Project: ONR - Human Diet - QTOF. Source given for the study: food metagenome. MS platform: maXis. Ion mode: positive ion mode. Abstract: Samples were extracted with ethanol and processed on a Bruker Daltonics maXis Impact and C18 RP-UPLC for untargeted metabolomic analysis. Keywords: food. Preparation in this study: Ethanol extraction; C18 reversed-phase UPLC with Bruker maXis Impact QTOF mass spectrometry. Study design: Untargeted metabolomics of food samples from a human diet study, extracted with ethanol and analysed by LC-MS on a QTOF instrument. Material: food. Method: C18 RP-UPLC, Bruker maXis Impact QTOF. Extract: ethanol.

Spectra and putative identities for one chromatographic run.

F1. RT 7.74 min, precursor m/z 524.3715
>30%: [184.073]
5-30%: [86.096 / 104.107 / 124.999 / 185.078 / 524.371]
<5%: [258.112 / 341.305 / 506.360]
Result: [M+H]+ of LPC 18:0, C26H54NO7P (rule-based lipid annotation). Branching and the place of the chain on the backbone are not determined.
Peaks:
  86.096 C5H12N+
  104.107 C5H14NO+
  124.999 C2H6O4P+
  184.073 C5H15NO4P+
  506.360 C26H53NO6P+
  524.371 precursor

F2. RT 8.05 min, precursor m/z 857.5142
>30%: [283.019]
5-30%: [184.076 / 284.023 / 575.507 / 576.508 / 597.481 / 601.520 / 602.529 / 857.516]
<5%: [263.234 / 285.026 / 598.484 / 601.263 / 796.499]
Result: Likely formula C43H79O13P ([M+Na]+, ion C43H79NaO13P+). Likely class: Glycerophospholipids. (p = 0.99).
Peaks:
  283.019 C6H13NaO9P+
  601.520 C39H69O4+
  857.516 precursor

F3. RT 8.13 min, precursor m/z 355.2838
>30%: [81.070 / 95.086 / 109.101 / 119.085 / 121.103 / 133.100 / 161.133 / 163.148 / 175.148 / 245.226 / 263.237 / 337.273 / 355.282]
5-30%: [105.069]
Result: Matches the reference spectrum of MG 18:2: C21H38O4, ion [M+H]+. Double-bond position and branching are not determined.
Peaks:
  81.070 C6H9+
  95.086 C7H11+
  109.101 C8H13+
  119.085 C9H11+
  161.133 C12H17+
  163.148 C12H19+
  175.148 C13H19+
  245.226 C18H29+
  263.237 C18H31O+
  337.273 C21H37O3+
  355.282 precursor

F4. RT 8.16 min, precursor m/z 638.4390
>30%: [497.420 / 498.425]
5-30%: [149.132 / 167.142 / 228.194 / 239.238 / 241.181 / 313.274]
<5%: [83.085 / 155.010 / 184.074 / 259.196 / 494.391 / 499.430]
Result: Composition C32H65NO9P+; not identified further. Likely class: Glycerophospholipids. (p = 1.00).
Peaks:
  83.085 C6H11+
  149.132 C11H17+
  239.238 C16H31O+
  241.181 C14H25O3+
  313.274 C19H37O3+
  497.420 C30H57O5+

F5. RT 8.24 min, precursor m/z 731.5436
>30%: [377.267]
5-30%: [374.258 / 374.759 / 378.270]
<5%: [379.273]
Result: Composition C42H76NaO8+; not identified further. (p = 0.99).
Peaks:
  377.267 C21H38NaO4+

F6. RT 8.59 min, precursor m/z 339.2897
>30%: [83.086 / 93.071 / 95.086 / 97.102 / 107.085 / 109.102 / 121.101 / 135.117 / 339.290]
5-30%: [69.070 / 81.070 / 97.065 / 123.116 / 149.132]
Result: Composition C21H39O3+; not identified further. (p = 1.00).
Peaks:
  69.070 C5H9+
  81.070 C6H9+
  83.086 C6H11+
  93.071 C7H9+
  95.086 C7H11+
  97.065 C6H9O+
  97.102 C7H13+
  107.085 C8H11+
  109.102 C8H13+
  121.101 C9H13+
  123.116 C9H15+
  135.117 C10H15+
  149.132 C11H17+
  339.290 precursor

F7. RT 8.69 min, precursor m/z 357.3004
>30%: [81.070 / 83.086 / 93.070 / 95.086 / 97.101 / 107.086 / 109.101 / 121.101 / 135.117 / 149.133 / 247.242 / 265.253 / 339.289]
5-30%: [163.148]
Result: C21H40O4, seen as [M+H]+: MG 18:1. Compound class: monoacylglycerol.
Peaks:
  81.070 C6H9+
  83.086 C6H11+
  93.070 C7H9+
  95.086 C7H11+
  97.101 C7H13+
  107.086 C8H11+
  109.101 C8H13+
  121.101 C9H13+
  135.117 C10H15+
  149.133 C11H17+
  163.148 C12H19+
  247.242 C18H31+
  265.253 C18H33O+
  339.289 C21H39O3+

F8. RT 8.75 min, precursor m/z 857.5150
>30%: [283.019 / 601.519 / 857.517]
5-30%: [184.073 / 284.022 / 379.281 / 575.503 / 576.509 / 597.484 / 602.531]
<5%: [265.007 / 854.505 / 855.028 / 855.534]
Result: Likely formula C43H79O13P ([M+Na]+, ion C43H79NaO13P+). Likely class: Glycerophospholipids. (p = 0.96).
Peaks:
  184.073 C9H12O4+•
  283.019 C6H13NaO9P+
  857.517 precursor

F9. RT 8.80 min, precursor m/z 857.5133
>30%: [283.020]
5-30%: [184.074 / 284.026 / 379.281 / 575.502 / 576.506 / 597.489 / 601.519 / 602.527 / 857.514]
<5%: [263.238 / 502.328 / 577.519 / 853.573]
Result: Likely formula C43H79O13P ([M+Na]+, ion C43H79NaO13P+). Likely class: Glycerophospholipids. (p = 0.98).
Peaks:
  283.020 C6H13NaO9P+
  379.281 C21H40NaO4+
  575.502 C35H68NaO4+
  597.489 C39H65O4+
  857.514 precursor

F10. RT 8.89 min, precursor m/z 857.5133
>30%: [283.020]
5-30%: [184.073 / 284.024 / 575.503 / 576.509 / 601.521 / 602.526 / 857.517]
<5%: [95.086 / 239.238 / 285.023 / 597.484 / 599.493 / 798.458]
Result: Likely formula C43H79O13P ([M+Na]+, ion C43H79NaO13P+). (p = 0.98).
Peaks:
  95.086 C7H11+
  184.073 C9H12O4+•
  283.020 C6H13NaO9P+
  601.521 C39H69O4+
  857.517 precursor

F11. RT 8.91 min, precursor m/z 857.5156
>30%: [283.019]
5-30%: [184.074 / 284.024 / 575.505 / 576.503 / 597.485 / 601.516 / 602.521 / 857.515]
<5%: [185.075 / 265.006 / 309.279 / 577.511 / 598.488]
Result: Likely formula C43H79O13P ([M+Na]+, ion C43H79NaO13P+). (p = 0.98).
Peaks:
  184.074 C9H12O4+•
  283.019 C6H13NaO9P+
  575.505 C37H67O4+
  601.516 C37H70NaO4+
  857.515 precursor

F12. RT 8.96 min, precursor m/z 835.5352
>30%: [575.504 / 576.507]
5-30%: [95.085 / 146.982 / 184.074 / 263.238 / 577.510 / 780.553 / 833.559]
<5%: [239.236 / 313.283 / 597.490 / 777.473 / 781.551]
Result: Likely formula C43H79O13P ([M+H]+, ion C43H80O13P+). Likely class: Glycerophospholipids. (p = 0.93).
Peaks:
  95.085 C7H11+
  184.074 C9H12O4+•
  263.238 C18H31O+
  575.504 C37H67O4+

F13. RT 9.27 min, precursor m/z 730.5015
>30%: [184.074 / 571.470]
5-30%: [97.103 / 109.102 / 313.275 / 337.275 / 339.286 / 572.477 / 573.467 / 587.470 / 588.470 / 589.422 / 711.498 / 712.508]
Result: Unknown.

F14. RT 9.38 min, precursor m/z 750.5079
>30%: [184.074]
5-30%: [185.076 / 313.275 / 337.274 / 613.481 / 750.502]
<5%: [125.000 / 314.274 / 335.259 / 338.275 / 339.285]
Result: Fragments are those of a phosphatidylcholine. Mass fits PC 34:6, C42H72NO8P, as [M+H]+. Sum composition; the individual chains are not resolved.
Peaks:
  184.074 C5H15NO4P+
  313.275 C19H37O3+
  337.274 C21H37O3+
  750.502 precursor

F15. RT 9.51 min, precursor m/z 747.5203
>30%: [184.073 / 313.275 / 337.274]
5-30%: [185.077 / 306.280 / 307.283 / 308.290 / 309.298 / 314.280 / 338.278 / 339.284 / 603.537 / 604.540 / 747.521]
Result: No annotation.

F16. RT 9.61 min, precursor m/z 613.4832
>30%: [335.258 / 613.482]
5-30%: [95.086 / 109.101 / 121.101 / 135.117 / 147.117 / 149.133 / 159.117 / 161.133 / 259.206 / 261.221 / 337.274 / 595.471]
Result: Composition C39H65O5+; not identified further. Likely class: Glycerolipids. (p = 1.00).
Peaks:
  95.086 C7H11+
  109.101 C8H13+
  121.101 C9H13+
  135.117 C10H15+
  147.117 C11H15+
  149.133 C11H17+
  159.117 C12H15+
  161.133 C12H17+
  259.206 C18H27O+
  261.221 C18H29O+
  335.258 C21H35O3+
  337.274 C21H37O3+
  595.471 C39H63O4+
  613.482 precursor

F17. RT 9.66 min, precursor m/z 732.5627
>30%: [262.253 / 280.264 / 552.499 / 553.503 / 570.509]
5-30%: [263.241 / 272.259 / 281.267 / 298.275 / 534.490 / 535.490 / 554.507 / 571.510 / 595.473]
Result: Likely formula C40H77NO10 ([M+H]+, ion C40H78NO10+). Likely class: Sphingolipids. (p = 0.99).
Peaks:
  262.253 C18H32N+
  272.259 C16H34NO2+
  280.264 C18H34NO+
  298.275 C18H36NO2+
  534.490 C34H64NO3+
  552.499 C34H66NO4+
  570.509 C34H68NO5+

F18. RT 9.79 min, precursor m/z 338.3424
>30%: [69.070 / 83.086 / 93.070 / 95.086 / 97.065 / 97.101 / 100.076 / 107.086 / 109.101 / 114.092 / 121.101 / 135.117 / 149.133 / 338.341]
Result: Composition C22H44NO+; not identified further. Likely class: Fatty Acyls. (p = 1.00).
Peaks:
  69.070 C5H9+
  83.086 C6H11+
  93.070 C7H9+
  95.086 C7H11+
  97.065 C6H9O+
  97.101 C7H13+
  100.076 C5H10NO+
  107.086 C8H11+
  109.101 C8H13+
  114.092 C6H12NO+
  121.101 C9H13+
  135.117 C10H15+
  149.133 C11H17+
  338.341 precursor

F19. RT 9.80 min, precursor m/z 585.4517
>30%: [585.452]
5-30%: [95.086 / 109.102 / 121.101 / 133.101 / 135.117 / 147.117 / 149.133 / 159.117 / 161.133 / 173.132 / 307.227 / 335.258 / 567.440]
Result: Composition C37H61O5+; not identified further. Likely class: Glycerolipids. (p = 1.00).
Peaks:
  95.086 C7H11+
  109.102 C8H13+
  121.101 C9H13+
  133.101 C10H13+
  135.117 C10H15+
  147.117 C11H15+
  149.133 C11H17+
  159.117 C12H15+
  161.133 C12H17+
  173.132 C13H17+
  307.227 C19H31O3+
  335.258 C21H35O3+
  567.440 C37H59O4+
  585.452 precursor

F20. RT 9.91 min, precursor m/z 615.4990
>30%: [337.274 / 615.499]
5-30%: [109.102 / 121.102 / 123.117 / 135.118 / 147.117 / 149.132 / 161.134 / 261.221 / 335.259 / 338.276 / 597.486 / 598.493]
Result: Ion formula probably C39H67O5+.
Peaks:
  109.102 C8H13+
  121.102 C9H13+
  123.117 C9H15+
  135.118 C10H15+
  147.117 C11H15+
  149.132 C11H17+
  161.134 C12H17+
  261.221 C18H29O+
  335.259 C21H35O3+
  337.274 C21H37O3+
  615.499 precursor

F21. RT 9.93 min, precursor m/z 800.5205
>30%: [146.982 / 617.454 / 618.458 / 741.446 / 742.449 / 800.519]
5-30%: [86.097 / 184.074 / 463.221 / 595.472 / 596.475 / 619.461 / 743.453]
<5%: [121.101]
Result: Composition C44H76NNaO8P+; not identified further. Likely class: Glycerophospholipids. (p = 0.97).
Peaks:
  86.097 C5H12N+
  146.982 C2H5NaO4P+
  741.446 C41H67NaO8P+
  800.519 precursor

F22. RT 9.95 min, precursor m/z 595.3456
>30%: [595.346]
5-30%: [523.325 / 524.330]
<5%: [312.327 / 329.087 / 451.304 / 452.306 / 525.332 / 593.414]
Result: Likely formula C30H52O10 ([M+Na]+, ion C30H52NaO10+). (p = 0.97).
Peaks:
  329.087 C14H17O9+
  451.304 C24H44NaO6+
  523.325 C27H48NaO8+
  595.346 precursor
Ranked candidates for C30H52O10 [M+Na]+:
  CC(C)CCCCCCCCCCCCCCC(=O)OC(C)C(=O)OC(C)C(=O)OC(C)C(=O)OC(C)C(=O)O, p=23%
  CCCCCCCCCCCCCCCCCC(=O)OC(C)C(=O)OC(C)C(=O)OC(C)C(=O)OC(C)C(=O)O, p=15%
  none of these, p=62%

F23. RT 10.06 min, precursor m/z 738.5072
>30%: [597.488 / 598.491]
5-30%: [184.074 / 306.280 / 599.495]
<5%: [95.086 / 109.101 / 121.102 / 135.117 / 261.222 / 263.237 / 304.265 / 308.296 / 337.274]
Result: Composition C41H73NO8P+; not identified further. Likely class: Glycerophospholipids. (p = 1.00).
Peaks:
  184.074 C5H15NO4P+
  263.237 C18H31O+
  306.280 C20H36NO+
  308.296 C20H38NO+
  337.274 C21H37O3+
  597.488 C39H65O4+

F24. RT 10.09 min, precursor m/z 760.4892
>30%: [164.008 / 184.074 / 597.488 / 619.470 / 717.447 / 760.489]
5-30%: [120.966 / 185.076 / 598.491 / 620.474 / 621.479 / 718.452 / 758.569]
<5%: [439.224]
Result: Composition C41H72NNaO8P+; not identified further. Likely class: Glycerophospholipids. (p = 0.98).
Peaks:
  164.008 C2H8NNaO4P+
  619.470 C39H64NaO4+
  717.447 C39H67NaO8P+
  760.489 precursor

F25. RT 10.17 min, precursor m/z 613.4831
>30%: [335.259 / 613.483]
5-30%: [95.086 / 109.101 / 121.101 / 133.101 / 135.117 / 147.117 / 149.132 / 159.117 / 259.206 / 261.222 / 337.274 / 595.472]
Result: Likely formula C39H64O5 ([M+H]+, ion C39H65O5+). Likely class: Glycerolipids. (p = 0.96).
Peaks:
  95.086 C7H11+
  109.101 C8H13+
  121.101 C9H13+
  133.101 C10H13+
  135.117 C10H15+
  147.117 C11H15+
  149.132 C11H17+
  159.117 C12H15+
  259.206 C18H27O+
  261.222 C18H29O+
  335.259 C21H35O3+
  337.274 C21H37O3+
  595.472 C39H63O4+
  613.483 precursor

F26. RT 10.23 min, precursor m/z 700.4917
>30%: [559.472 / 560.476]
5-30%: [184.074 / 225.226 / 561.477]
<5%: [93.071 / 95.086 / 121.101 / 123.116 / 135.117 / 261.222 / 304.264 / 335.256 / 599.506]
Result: Composition C38H71NO8P+; not identified further. Likely class: Glycerophospholipids. (p = 1.00).
Peaks:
  95.086 C7H11+
  121.101 C9H13+
  184.074 C5H15NO4P+
  559.472 C36H63O4+

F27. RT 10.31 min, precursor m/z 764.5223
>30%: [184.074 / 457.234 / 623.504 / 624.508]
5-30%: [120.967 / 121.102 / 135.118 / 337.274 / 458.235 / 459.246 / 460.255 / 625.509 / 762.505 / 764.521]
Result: Composition C43H75NO8P+; not identified further. Likely class: Glycerophospholipids. (p = 0.94).
Peaks:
  121.102 C9H13+
  184.074 C5H15NO4P+
  337.274 C21H37O3+
  457.234 C23H38O7P+
  623.504 C41H67O4+
  764.521 precursor

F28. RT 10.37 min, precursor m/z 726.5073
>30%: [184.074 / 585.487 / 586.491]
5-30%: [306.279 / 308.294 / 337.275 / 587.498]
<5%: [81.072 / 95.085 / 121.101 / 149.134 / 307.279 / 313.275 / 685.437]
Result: Composition C40H73NO8P+; not identified further. Likely class: Glycerophospholipids. (p = 0.99).
Peaks:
  95.085 C7H11+
  121.101 C9H13+
  184.074 C5H15NO4P+
  306.279 C20H36NO+
  313.275 C19H37O3+
  337.275 C21H37O3+
  585.487 C38H65O4+

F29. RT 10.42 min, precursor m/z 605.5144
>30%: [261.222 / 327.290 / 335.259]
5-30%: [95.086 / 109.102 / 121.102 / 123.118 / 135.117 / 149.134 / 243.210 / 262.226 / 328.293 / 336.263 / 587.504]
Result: Likely formula C38H68O5 ([M+H]+, ion C38H69O5+). Likely class: Glycerolipids. (p = 0.99).
Peaks:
  95.086 C7H11+
  109.102 C8H13+
  121.102 C9H13+
  123.118 C9H15+
  135.117 C10H15+
  149.134 C11H17+
  243.210 C18H27+
  261.222 C18H29O+
  327.290 C20H39O3+
  335.259 C21H35O3+
  587.504 C38H67O4+

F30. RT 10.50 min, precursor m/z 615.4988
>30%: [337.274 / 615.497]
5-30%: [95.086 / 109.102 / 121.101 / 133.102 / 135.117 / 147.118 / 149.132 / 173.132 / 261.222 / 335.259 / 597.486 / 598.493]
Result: Ion formula probably C39H67O5+.
Peaks:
  95.086 C7H11+
  109.102 C8H13+
  121.101 C9H13+
  133.102 C10H13+
  135.117 C10H15+
  147.118 C11H15+
  149.132 C11H17+
  173.132 C13H17+
  261.222 C18H29O+
  335.259 C21H35O3+
  337.274 C21H37O3+
  615.497 precursor

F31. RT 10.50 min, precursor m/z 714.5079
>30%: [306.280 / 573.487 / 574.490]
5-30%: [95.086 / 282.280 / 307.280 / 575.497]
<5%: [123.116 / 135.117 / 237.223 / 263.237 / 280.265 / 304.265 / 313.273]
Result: Fragments are those of a phosphatidylethanolamine. Mass fits PE 34:3, C39H72NO8P, as [M+H]+.
Peaks:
  95.086 C7H11+
  263.237 C18H31O+
  282.280 C18H36NO+
  304.265 C20H34NO+
  306.280 C20H36NO+
  573.487 C37H65O4+

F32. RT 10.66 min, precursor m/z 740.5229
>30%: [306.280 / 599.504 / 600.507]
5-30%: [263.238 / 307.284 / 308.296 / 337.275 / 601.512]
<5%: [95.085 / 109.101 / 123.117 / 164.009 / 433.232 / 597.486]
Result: [M+H]+ of PE 36:4, C41H74NO8P (rule-based lipid annotation). Sum composition; the individual chains are not resolved.
Peaks:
  123.117 C9H15+
  263.238 C18H31O+
  306.280 C20H36NO+
  308.296 C20H38NO+
  337.275 C21H37O3+
  597.486 C32H70O7P+
  599.504 C39H67O4+

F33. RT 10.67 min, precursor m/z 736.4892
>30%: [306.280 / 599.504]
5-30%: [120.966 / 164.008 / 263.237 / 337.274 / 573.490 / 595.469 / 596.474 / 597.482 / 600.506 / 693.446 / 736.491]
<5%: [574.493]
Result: Likely formula C39H72NO8P ([M+Na]+, ion C39H72NNaO8P+). Likely class: Glycerophospholipids. (p = 0.96).
Peaks:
  164.008 C2H8NNaO4P+
  263.237 C18H31O+
  306.280 C20H36NO+
  337.274 C21H37O3+
  573.490 C37H65O4+
  595.469 C37H64NaO4+
  599.504 C37H68NaO4+
  693.446 C37H67NaO8P+
  736.491 precursor
